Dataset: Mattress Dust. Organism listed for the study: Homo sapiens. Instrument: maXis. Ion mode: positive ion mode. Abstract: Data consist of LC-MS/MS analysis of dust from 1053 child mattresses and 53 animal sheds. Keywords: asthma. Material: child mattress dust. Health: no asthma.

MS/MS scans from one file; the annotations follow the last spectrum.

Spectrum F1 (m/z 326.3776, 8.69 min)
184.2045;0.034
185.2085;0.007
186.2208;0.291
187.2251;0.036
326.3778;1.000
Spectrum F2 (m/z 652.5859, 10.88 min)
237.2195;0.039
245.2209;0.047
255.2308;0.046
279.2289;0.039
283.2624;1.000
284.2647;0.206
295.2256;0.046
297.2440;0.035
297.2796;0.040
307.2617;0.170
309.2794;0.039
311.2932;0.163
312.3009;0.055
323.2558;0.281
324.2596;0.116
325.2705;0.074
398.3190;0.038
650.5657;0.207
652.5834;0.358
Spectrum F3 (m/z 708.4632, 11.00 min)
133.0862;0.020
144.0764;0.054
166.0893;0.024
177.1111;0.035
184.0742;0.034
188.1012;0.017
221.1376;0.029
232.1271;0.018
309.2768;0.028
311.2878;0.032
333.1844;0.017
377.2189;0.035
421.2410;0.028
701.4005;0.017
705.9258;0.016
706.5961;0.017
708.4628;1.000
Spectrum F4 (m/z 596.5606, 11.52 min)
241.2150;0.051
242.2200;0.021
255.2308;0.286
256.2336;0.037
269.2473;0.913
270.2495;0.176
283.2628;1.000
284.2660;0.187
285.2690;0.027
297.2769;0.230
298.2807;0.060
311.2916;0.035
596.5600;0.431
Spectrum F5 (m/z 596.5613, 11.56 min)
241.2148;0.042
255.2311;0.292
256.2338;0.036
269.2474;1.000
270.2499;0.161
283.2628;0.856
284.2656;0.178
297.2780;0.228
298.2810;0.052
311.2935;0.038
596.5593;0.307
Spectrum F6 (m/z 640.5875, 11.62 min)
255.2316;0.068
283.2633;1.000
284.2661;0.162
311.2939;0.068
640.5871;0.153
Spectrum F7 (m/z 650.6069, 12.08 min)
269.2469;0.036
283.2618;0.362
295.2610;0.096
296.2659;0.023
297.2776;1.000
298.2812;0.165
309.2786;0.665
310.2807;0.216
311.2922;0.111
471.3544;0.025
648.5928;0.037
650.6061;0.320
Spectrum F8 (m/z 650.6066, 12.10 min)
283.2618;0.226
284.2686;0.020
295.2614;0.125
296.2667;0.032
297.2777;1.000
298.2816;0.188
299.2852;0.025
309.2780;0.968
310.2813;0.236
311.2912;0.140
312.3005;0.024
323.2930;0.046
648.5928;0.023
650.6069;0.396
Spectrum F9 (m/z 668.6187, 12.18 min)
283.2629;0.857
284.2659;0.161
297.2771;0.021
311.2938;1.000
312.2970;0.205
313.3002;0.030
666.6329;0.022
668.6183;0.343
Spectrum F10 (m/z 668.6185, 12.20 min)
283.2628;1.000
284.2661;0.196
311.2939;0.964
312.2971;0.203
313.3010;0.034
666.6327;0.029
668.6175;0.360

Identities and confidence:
F1 (326.3776): Didecyl-dimethylammonium, CCCCCCCCCC[N+](C)(C)CCCCCCCCCC or a close isomer (C22H48N, [M]+). (p = 0.96).
Peaks:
  184.2045 = C12H26N+
  186.2208 = C12H28N+
  326.3778 = precursor
Chance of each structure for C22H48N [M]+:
  Didecyl-dimethylammonium, CCCCCCCCCC[N+](C)(C)CCCCCCCCCC 0.96
  other 0.04
F2 (652.5859): Tentative composition C40H78NO5+.
Peaks:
  255.2308 = C16H31O2+
  283.2624 = C18H35O2+
  295.2256 = C18H31O3+
  297.2796 = C19H37O2+
  307.2617 = C20H35O2+
  311.2932 = C20H39O2+
  323.2558 = C20H35O3+
  325.2705 = C20H37O3+
  652.5834 = precursor
F3 (708.4632): The ion is best explained as C39H67NO8P+.
Peaks:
  309.2768 = C20H37O2+
  708.4628 = precursor
F4 (596.5606): The ion is C37H74NO4+.
Peaks:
  241.2150 = C15H29O2+
  255.2308 = C16H31O2+
  269.2473 = C17H33O2+
  283.2628 = C18H35O2+
  297.2769 = C19H37O2+
  596.5600 = precursor
F5 (596.5613): The ion is C37H74NO4+. (p = 0.93).
Peaks:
  241.2148 = C15H29O2+
  255.2311 = C16H31O2+
  269.2474 = C17H33O2+
  283.2628 = C18H35O2+
  297.2780 = C19H37O2+
  596.5593 = precursor
F6 (640.5875): Tentative composition C39H78NO5+.
Peaks:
  255.2316 = C16H31O2+
  283.2633 = C18H35O2+
  311.2939 = C20H39O2+
  640.5871 = precursor
F7 (650.6069): The ion is C41H80NO4+. Another ion of the same compound would help confirm this.
Peaks:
  283.2618 = C18H35O2+
  295.2610 = C19H35O2+
  297.2776 = C19H37O2+
  309.2786 = C20H37O2+
  311.2922 = C20H39O2+
  650.6061 = precursor
F8 (650.6066): The ion is C41H80NO4+. Another ion of the same compound would help confirm this.
Peaks:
  283.2618 = C18H35O2+
  295.2614 = C19H35O2+
  297.2777 = C19H37O2+
  309.2780 = C20H37O2+
  311.2912 = C20H39O2+
  323.2930 = C21H39O2+
  650.6069 = precursor
F9 (668.6187): Tentative composition C41H82NO5+.
Peaks:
  283.2629 = C18H35O2+
  311.2938 = C20H39O2+
  668.6183 = precursor
F10 (668.6185): Tentative composition C41H82NO5+.
Peaks:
  283.2628 = C18H35O2+
  311.2939 = C20H39O2+
  668.6175 = precursor
